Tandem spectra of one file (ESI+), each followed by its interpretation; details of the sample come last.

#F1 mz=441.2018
177.0547 / 100 [C10H9O3+]
145.0285 / 58 [C9H5O2+]
265.1546 / 34 [C14H21N2O3+]
117.0336 / 20 [C8H5O+]
149.0598 / 7 [C9H9O2+]
89.0386 / 5
441.2012 / 4 [precursor]
72.0808 / 3
248.1276 / 3 [C14H18NO3+]
Assignment: Tentative: Diferuloyl putrescine (C24H28N2O6, [M+H]+), COc1cc(C=CC(=O)NCCCCNC(=O)C=Cc2ccc(O)c(OC)c2)ccc1O, or a close isomer. Retention 4.8 min.

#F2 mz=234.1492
234.1488 / 100 [precursor]
216.1385 / 50 [C14H18NO+]
201.1147 / 30 [C13H15NO+•]
148.0760 / 20 [C9H10NO+]
188.1065 / 17 [C12H14NO+]
192.1387 / 16 [C12H18NO+]
176.1069 / 13 [C11H14NO+]
59.0495 / 13 [C3H7O+]
86.0965 / 10 [C5H12N+]
150.0916 / 7 [C9H12NO+]
173.0835 / 7 [C11H11NO+•]
137.0837 / 6 [C8H11NO+•]
186.0910 / 5 [C12H12NO+]
162.0917 / 4 [C10H12NO+]
164.0708 / 4 [C9H10NO2+]
147.0682 / 4
204.1021 / 4 [C12H14NO2+]
190.1223 / 3 [C12H16NO+]
192.1010 / 3 [C11H14NO2+]
122.0599 / 3 [C7H8NO+]
145.0890 / 3
172.0746 / 3
91.0543 / 3 [C7H7+]
163.0994 / 3
55.0544 / 3 [C4H7+]
109.0524 / 3
146.0602 / 2 [C9H8NO+]
120.0809 / 2 [C8H10N+]
164.1069 / 2 [C10H14NO+]
93.0702 / 2
85.1083 / 2
Assignment: Composition C14H20NO2+; not identified further. Retention 4.9 min.

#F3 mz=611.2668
478.2620 / 100
126.0221 / 64 [C2H8NO3S+]
514.2826 / 31 [C26H44NO7S+]
335.2357 / 29
496.2734 / 21
460.2491 / 19 [C23H40O7S+•]
70.0652 / 15 [C4H8N+]
84.0808 / 15 [C5H10N+]
208.0642 / 14 [C7H14NO4S+]
86.0965 / 12 [C5H12N+]
353.2484 / 12
119.0857 / 11 [C9H11+]
209.1326 / 10
95.0856 / 9 [C7H11+]
229.1581 / 9 [C16H21O+]
211.1476 / 9 [C16H19+]
123.0802 / 8 [C8H11O+]
157.1011 / 8 [C12H13+]
235.1485 / 8
317.2257 / 8
197.1327 / 8 [C15H17+]
93.0698 / 8 [C7H9+]
225.1647 / 8 [C17H21+]
199.1485 / 7 [C15H19+]
531.3079 / 7 [C26H47N2O7S+]
81.0699 / 7 [C6H9+]
169.1013 / 6 [C13H13+]
133.1010 / 6 [C10H13+]
185.1333 / 6 [C14H17+]
107.0857 / 6 [C8H11+]
183.1174 / 6 [C14H15+]
159.1168 / 5 [C12H15+]
145.1010 / 5 [C11H13+]
143.0851 / 5 [C11H11+]
215.1419 / 5
253.1592 / 5
Assignment: Ion C26H47N2O10S2+, likely [M+NH4]+ of C26H43NO10S2; structure open. Retention 4.9 min.
Ranked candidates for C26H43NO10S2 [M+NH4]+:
- CC(CCC(=O)NCCS(=O)(=O)O)C1CCC2C3C(OS(=O)(=O)O)CC4CC(=O)CCC4(C)C3CC(O)C12C (in silico): 0.09
- Taurocholenate sulfate, CC(C=CC(=O)NCCS(=O)(=O)O)C1CCC2C3C(O)CC4CC(OS(=O)(=O)O)CCC4(C)C3CC(O)C12C: 0.08
- CC(CCC(=O)NCCS(=O)(=O)O)C1CCC2C3C(O)CC4CC(=O)CCC4(C)C3CC(OS(=O)(=O)O)C12C (in silico): 0.05
- something else: 0.78

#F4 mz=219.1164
142.0863 / 100 [C7H12NO2+]
149.0743 / 46 [C5H13N2OS+]
71.0492 / 30 [C4H7O+]
219.1162 / 27 [precursor]
72.0444 / 24 [C3H6NO+]
132.0477 / 20 [C5H10NOS+]
100.0757 / 19 [C5H10NO+]
78.0372 / 19 [C2H8NS+]
102.0372 / 18 [C4H8NS+]
131.0639 / 7 [C5H11N2S+]
61.0109 / 7 [C2H5S+]
105.0699 / 6 [C8H9+]
91.0542 / 6 [C7H7+]
159.1168 / 5
114.0375 / 5 [C5H8NS+]
131.0527 / 5 [C6H11OS+]
133.1013 / 5
120.0479 / 4 [C4H10NOS+]
88.0758 / 4 [C4H10NO+]
148.0788 / 4 [C6H14NOS+]
201.1269 / 4
81.0698 / 4 [C6H9+]
119.0855 / 4 [C9H11+]
131.0855 / 4
67.0544 / 4
107.0855 / 4
55.0181 / 4
93.0699 / 3
191.1430 / 3
Assignment: Composition C9H19N2O2S+; not identified further. Class: Carboxylic acids and derivatives. Possibly formed in the source. Retention 4.7 min.

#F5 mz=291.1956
291.1949 / 100 [precursor]
273.1844 / 45 [C18H25O2+]
105.0700 / 36 [C8H9+]
81.0699 / 35 [C6H9+]
91.0543 / 34 [C7H7+]
79.0543 / 34 [C6H7+]
93.0700 / 31 [C7H9+]
109.0649 / 30 [C7H9O+]
67.0544 / 28 [C5H7+]
166.0864 / 27
119.0858 / 23 [C9H11+]
55.0546 / 22 [C4H7+]
95.0856 / 21 [C7H11+]
135.0805 / 19 [C9H11O+]
57.0338 / 19 [C3H5O+]
131.0857 / 18 [C10H11+]
69.0698 / 18 [C5H9+]
107.0857 / 18 [C8H11+]
145.1013 / 17 [C11H13+]
117.0699 / 17 [C9H9+]
121.1011 / 16 [C9H13+]
149.0964 / 15 [C10H13O+]
95.0492 / 13 [C6H7O+]
107.0492 / 13 [C7H7O+]
129.0700 / 12 [C10H9+]
147.0806 / 12 [C10H11O+]
133.1012 / 11 [C10H13+]
143.0854 / 11 [C11H11+]
157.1016 / 11 [C12H13+]
121.0649 / 10 [C8H9O+]
55.0181 / 10 [C3H3O+]
81.0335 / 10 [C5H5O+]
71.0492 / 10 [C4H7O+]
109.1013 / 9 [C8H13+]
161.0962 / 9 [C11H13O+]
217.1580 / 9
Assignment: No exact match. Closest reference: FA 18:3;O2 ([M+H-H2O]+ 293.2111), shifted by -2.0157 (-H2). Ion formula C18H27O3+. Treat the relationship as a lead only. Retention 4.8 min.

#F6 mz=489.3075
86.0964 / 100 [C5H12N+]
120.0808 / 71 [C8H10N+]
261.1595 / 50 [C15H21N2O2+]
116.0706 / 30 [C5H10NO2+]
233.1647 / 28 [C14H21N2O+]
229.1547 / 19 [C11H21N2O3+]
70.0652 / 11 [C4H8N+]
374.2434 / 9 [C21H32N3O3+]
69.0699 / 6 [C5H9+]
Assignment: Ion C26H41N4O5+, likely [M+H]+ of C26H40N4O5; structure open. Retention 4.9 min.
Ranked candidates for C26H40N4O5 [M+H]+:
- CCC(C)C(N)C(=O)NC(Cc1ccccc1)C(=O)NC(C(=O)N1CCCC1C(=O)O)C(C)CC (in silico): 0.09
- CCC(C)C(N)C(=O)NC(Cc1ccccc1)C(=O)NC(CC(C)C)C(=O)N1CCCC1C(=O)O (in silico): 0.03
- CCC(C)C(NC(=O)C(Cc1ccccc1)NC(=O)C(N)CC(C)C)C(=O)N1CCCC1C(=O)O (in silico): 0.03
- something else: 0.85

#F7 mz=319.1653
148.0757 / 100 [C9H10NO+]
166.0862 / 81 [C9H12NO2+]
194.0812 / 42 [C10H12NO3+]
273.1594 / 24 [C16H21N2O2+]
301.1544 / 19 [C17H21N2O3+]
134.0599 / 14 [C8H8NO+]
106.0652 / 14 [C7H8N+]
124.0756 / 9 [C7H10NO+]
319.1650 / 7 [precursor]
176.0708 / 7 [C10H10NO2+]
291.1694 / 5 [C16H23N2O3+]
132.0809 / 5 [C9H10N+]
120.0810 / 4 [C8H10N+]
135.0677 / 4
93.0698 / 3
136.0756 / 3
Assignment: Ion C17H23N2O4+, likely [M+H]+ of C17H22N2O4; structure open. Retention 4.7 min.

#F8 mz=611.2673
478.2619 / 100
126.0220 / 57 [C2H8NO3S+]
335.2365 / 30
86.0964 / 28 [C5H12N+]
514.2822 / 28 [C26H44NO7S+]
70.0652 / 26 [C4H8N+]
496.2728 / 21
353.2486 / 18
229.1564 / 14
460.2506 / 14 [C23H40O7S+•]
72.0807 / 13 [C4H10N+]
119.0857 / 11 [C9H11+]
84.0808 / 10 [C5H10N+]
215.1396 / 10 [C10H19N2O3+]
208.0638 / 10 [C7H14NO4S+]
122.0712 / 9
120.0809 / 8 [C8H10N+]
95.0854 / 8 [C7H11+]
93.0698 / 8 [C7H9+]
145.1010 / 8 [C11H13+]
157.1008 / 8 [C12H13+]
105.0700 / 8 [C8H9+]
211.1479 / 7 [C16H19+]
183.1164 / 7 [C14H15+]
159.1167 / 7 [C12H15+]
317.2255 / 7
116.0704 / 7 [C5H10NO2+]
185.1326 / 7 [C14H17+]
209.1323 / 7
123.0807 / 6 [C8H11O+]
243.1738 / 6 [C17H23O+]
169.1007 / 6 [C13H13+]
227.1429 / 6 [C16H19O+]
531.3087 / 6 [C26H47N2O7S+]
197.1327 / 6 [C15H17+]
225.1627 / 6 [C17H21+]
Assignment: Ion C26H47N2O10S2+, likely [M+NH4]+ of C26H43NO10S2; structure open. Retention 4.8 min.
Ranked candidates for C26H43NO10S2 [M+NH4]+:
- CC(CCC(=O)NCCS(=O)(=O)O)C1CCC2C3C(OS(=O)(=O)O)CC4CC(=O)CCC4(C)C3CC(O)C12C (in silico): 0.09
- Taurocholenate sulfate, CC(C=CC(=O)NCCS(=O)(=O)O)C1CCC2C3C(O)CC4CC(OS(=O)(=O)O)CCC4(C)C3CC(O)C12C: 0.08
- CC(CCC(=O)NCCS(=O)(=O)O)C1CCC2C3C(O)CC4CC(=O)CCC4(C)C3CC(OS(=O)(=O)O)C12C (in silico): 0.05
- something else: 0.78

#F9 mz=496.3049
184.0735 / 100 [C5H15NO4P+]
86.0964 / 44 [C5H12N+]
104.1070 / 27 [C5H14NO+]
124.9999 / 22 [C2H6O4P+]
478.2975 / 11
60.0810 / 8 [C3H10N+]
126.0218 / 6
84.0806 / 4 [C5H10N+]
266.1522 / 4 [C11H25NO4P+]
496.2984 / 4 [precursor]
71.0731 / 4
67.0543 / 4
105.0698 / 3
70.0652 / 3
Assignment: [M+H]+ of PC 15:0, C23H46NO8P. Retention 4.8 min.

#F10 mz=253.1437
147.1169 / 100 [C11H15+]
165.1274 / 97 [C11H17O+]
253.1423 / 52 [precursor]
81.0699 / 50 [C6H9+]
109.0649 / 49 [C7H9O+]
105.0700 / 46 [C8H9+]
235.1330 / 43 [C14H19O3+]
123.1168 / 38 [C9H15+]
119.0857 / 31 [C9H11+]
229.1433 / 30
197.0810 / 29 [C10H13O4+]
121.1010 / 28 [C9H13+]
93.0699 / 24 [C7H9+]
107.0856 / 24 [C8H11+]
95.0855 / 23 [C7H11+]
123.0806 / 20 [C8H11O+]
151.0753 / 19 [C9H11O2+]
67.0544 / 18 [C5H7+]
91.0543 / 18 [C7H7+]
79.0543 / 18 [C6H7+]
193.1222 / 17 [C12H17O2+]
121.0648 / 17 [C8H9O+]
183.1374 / 17 [C11H19O2+]
189.1280 / 15 [C13H17O+]
69.0700 / 15 [C5H9+]
135.0804 / 14 [C9H11O+]
175.1118 / 13 [C12H15O+]
55.0545 / 12 [C4H7+]
217.1223 / 11 [C14H17O2+]
133.1011 / 10 [C10H13+]
181.0852 / 10 [C10H13O3+]
55.0181 / 9 [C3H3O+]
83.0491 / 9 [C5H7O+]
97.0648 / 8 [C6H9O+]
95.0492 / 8 [C6H7O+]
109.1014 / 8 [C8H13+]
Assignment: Composition C14H21O4+; not identified further. Retention 4.9 min.

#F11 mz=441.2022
177.0546 / 100 [C10H9O3+]
145.0285 / 56 [C9H5O2+]
265.1545 / 31 [C14H21N2O3+]
117.0335 / 19 [C8H5O+]
149.0597 / 7 [C9H9O2+]
84.0808 / 7
89.0386 / 5
441.1964 / 4
86.0964 / 4
72.0808 / 4
70.0651 / 3
Assignment: Level 3: C24H28N2O6 | [M+H]+ | Diferuloyl putrescine or isomer | COc1cc(C=CC(=O)NCCCCNC(=O)C=Cc2ccc(O)c(OC)c2)ccc1O. Retention 4.9 min.

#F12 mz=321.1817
108.0808 / 100 [C7H10N+]
150.0914 / 77 [C9H12NO+]
168.1019 / 74 [C9H14NO2+]
303.1699 / 45 [C17H23N2O3+]
136.0757 / 44 [C8H10NO+]
83.0855 / 44 [C6H11+]
178.0862 / 39 [C10H12NO2+]
126.0914 / 34 [C7H12NO+]
321.1818 / 32 [precursor]
196.0969 / 31 [C10H14NO3+]
55.0545 / 30 [C4H7+]
275.1751 / 27 [C16H23N2O2+]
109.0648 / 17 [C7H9O+]
81.0699 / 15 [C6H9+]
293.1861 / 12 [C16H25N2O3+]
93.0700 / 9 [C7H9+]
95.0855 / 8 [C7H11+]
107.0858 / 8 [C8H11+]
95.0493 / 8 [C6H7O+]
84.0809 / 7 [C5H10N+]
138.0912 / 7 [C8H12NO+]
69.0701 / 7 [C5H9+]
164.0712 / 7 [C9H10NO2+]
67.0543 / 6 [C5H7+]
233.1648 / 6 [C14H21N2O+]
122.0963 / 5 [C8H12N+]
79.0542 / 5 [C6H7+]
121.1012 / 5 [C9H13+]
134.0962 / 5 [C9H12N+]
109.1011 / 5 [C8H13+]
123.1166 / 4 [C9H15+]
105.0698 / 4 [C8H9+]
124.0758 / 4 [C7H10NO+]
184.0967 / 4
119.0852 / 4
303.2298 / 4
Assignment: Ion C17H25N2O4+, likely [M+H]+ of C17H24N2O4; structure open. Retention 4.8 min.

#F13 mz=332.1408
332.1396 / 100 [precursor]
288.1503 / 49 [C16H19FN3O+]
245.1082 / 40
81.0698 / 14 [C6H9+]
231.0567 / 12 [C12H8FN2O2+]
205.0773 / 11 [C11H10FN2O+]
231.0934 / 11 [C13H12FN2O+]
204.0694 / 10 [C11H9FN2O+•]
69.0698 / 9 [C5H9+]
70.0651 / 8 [C4H8N+]
93.0698 / 8 [C7H9+]
67.0542 / 8 [C5H7+]
121.1009 / 8 [C9H13+]
268.1424 / 8
79.0541 / 8 [C6H7+]
105.0698 / 7 [C8H9+]
95.0854 / 7 [C7H11+]
203.0612 / 7
259.1905 / 6
139.1115 / 6 [C9H15O+]
107.0855 / 6 [C8H11+]
84.0807 / 6 [C5H10N+]
86.0963 / 6 [C5H12N+]
55.0544 / 6 [C4H7+]
133.1014 / 5
91.0542 / 5 [C7H7+]
203.1272 / 5
119.0856 / 5 [C9H11+]
288.1203 / 4
191.0605 / 4
189.0451 / 4 [C10H6FN2O+]
97.0651 / 4 [C6H9O+]
314.1294 / 3 [C17H17FN3O2+]
71.0490 / 3 [C4H7O+]
109.0646 / 3 [C7H9O+]
55.0181 / 3 [C3H3O+]
Assignment: Ion C17H19FN3O3+, likely [M+H]+ of C17H18FN3O3; structure open. Retention 4.8 min.
Ranked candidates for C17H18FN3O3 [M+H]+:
- CC1CN(c2c(F)cc3c(=O)c(C(=O)O)cn4c3c2CC4)CCN1: 0.05
- CC1CCN(c2cc3c(cc2F)c(=O)c(C(=O)O)cn3C2CC2)N1: 0.05
- something else: 0.90

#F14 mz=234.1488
234.1489 / 100 [precursor]
216.1385 / 91 [C14H18NO+]
201.1150 / 74 [C13H15NO+•]
188.1069 / 20 [C12H14NO+]
148.0759 / 20 [C9H10NO+]
192.1385 / 18 [C12H18NO+]
173.0836 / 15 [C11H11NO+•]
176.1072 / 13 [C11H14NO+]
186.0915 / 11 [C12H12NO+]
172.0758 / 10 [C11H10NO+]
59.0494 / 9 [C3H7O+]
145.0889 / 8
150.0915 / 8 [C9H12NO+]
86.0967 / 6 [C5H12N+]
147.0683 / 4
137.0837 / 4
164.1070 / 4 [C10H14NO+]
120.0810 / 4 [C8H10N+]
162.0912 / 4 [C10H12NO+]
122.0600 / 4
163.0993 / 4
204.1016 / 3
133.0520 / 3
Assignment: Composition C14H20NO2+; not identified further. Retention 4.8 min.

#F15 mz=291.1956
291.1937 / 100 [precursor]
81.0699 / 44 [C6H9+]
273.1847 / 42 [C18H25O2+]
166.0861 / 35
105.0700 / 33 [C8H9+]
109.0648 / 32 [C7H9O+]
91.0542 / 32 [C7H7+]
79.0542 / 32 [C6H7+]
93.0700 / 26 [C7H9+]
95.0855 / 26 [C7H11+]
135.0803 / 25 [C9H11O+]
119.0858 / 23 [C9H11+]
131.0857 / 22 [C10H11+]
107.0856 / 21 [C8H11+]
67.0543 / 21 [C5H7+]
149.0964 / 18 [C10H13O+]
145.1012 / 17 [C11H13+]
117.0699 / 17 [C9H9+]
121.1016 / 16 [C9H13+]
55.0545 / 16 [C4H7+]
121.0649 / 15 [C8H9O+]
107.0491 / 14 [C7H7O+]
69.0699 / 14 [C5H9+]
157.1013 / 13 [C12H13+]
95.0492 / 13 [C6H7O+]
57.0337 / 12 [C3H5O+]
147.0800 / 11 [C10H11O+]
109.1012 / 10 [C8H13+]
159.1167 / 10 [C12H15+]
161.0962 / 10 [C11H13O+]
133.1011 / 9 [C10H13+]
135.1175 / 9 [C10H15+]
171.1169 / 9 [C13H15+]
129.0698 / 8 [C10H9+]
81.0335 / 8 [C5H5O+]
83.0855 / 8 [C6H11+]
Assignment: Composition C18H27O3+; not identified further. Possibly formed in the source. Retention 4.7 min.

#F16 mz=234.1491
234.1485 / 100 [precursor]
216.1382 / 56 [C14H18NO+]
201.1148 / 39 [C13H15NO+•]
148.0758 / 22 [C9H10NO+]
192.1384 / 21 [C12H18NO+]
188.1067 / 18 [C12H14NO+]
176.1071 / 16 [C11H14NO+]
59.0494 / 11 [C3H7O+]
173.0834 / 11 [C11H11NO+•]
147.0674 / 5
186.0913 / 5 [C12H12NO+]
192.1015 / 5 [C11H14NO2+]
150.0912 / 5 [C9H12NO+]
163.0988 / 5
137.0834 / 5
172.0758 / 4 [C11H10NO+]
162.0911 / 4 [C10H12NO+]
204.1015 / 4 [C12H14NO2+]
133.0520 / 4
86.0964 / 4 [C5H12N+]
122.0600 / 4 [C7H8NO+]
145.0884 / 4
190.1223 / 3 [C12H16NO+]
120.0807 / 3 [C8H10N+]
157.0884 / 3
160.0751 / 2 [C10H10NO+]
91.0543 / 2
121.0647 / 2
178.1227 / 2
109.0523 / 2
164.0702 / 2
164.1067 / 2
136.0753 / 2
158.0729 / 2
Assignment: Composition C14H20NO2+; not identified further. Retention 4.8 min.

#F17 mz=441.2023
177.0546 / 100 [C10H9O3+]
145.0284 / 61 [C9H5O2+]
265.1544 / 31 [C14H21N2O3+]
117.0335 / 22 [C8H5O+]
149.0597 / 7 [C9H9O2+]
89.0385 / 5
441.2006 / 4 [precursor]
Assignment: [M+H]+ of C24H28N2O6. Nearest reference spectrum Diferuloyl putrescine, COc1cc(C=CC(=O)NCCCCNC(=O)C=Cc2ccc(O)c(OC)c2)ccc1O; the fit is partial, so an isomer is as likely. Retention 4.7 min.

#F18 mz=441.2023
177.0547 / 100 [C10H9O3+]
145.0285 / 58 [C9H5O2+]
265.1545 / 32 [C14H21N2O3+]
117.0336 / 20 [C8H5O+]
149.0600 / 7 [C9H9O2+]
89.0385 / 5
441.2010 / 4 [precursor]
72.0808 / 4
84.0808 / 3
Assignment: Level 3: C24H28N2O6 | [M+H]+ | Diferuloyl putrescine or isomer | COc1cc(C=CC(=O)NCCCCNC(=O)C=Cc2ccc(O)c(OC)c2)ccc1O. Retention 4.8 min.

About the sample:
Sample origin: Mus musculus
Instrument: Q Exactive
Study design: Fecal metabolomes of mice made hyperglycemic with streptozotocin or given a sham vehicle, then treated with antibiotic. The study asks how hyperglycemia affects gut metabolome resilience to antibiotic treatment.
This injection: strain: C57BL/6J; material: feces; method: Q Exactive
Study: Hyperglycemic Gut Antibiotic Resilience
Tags: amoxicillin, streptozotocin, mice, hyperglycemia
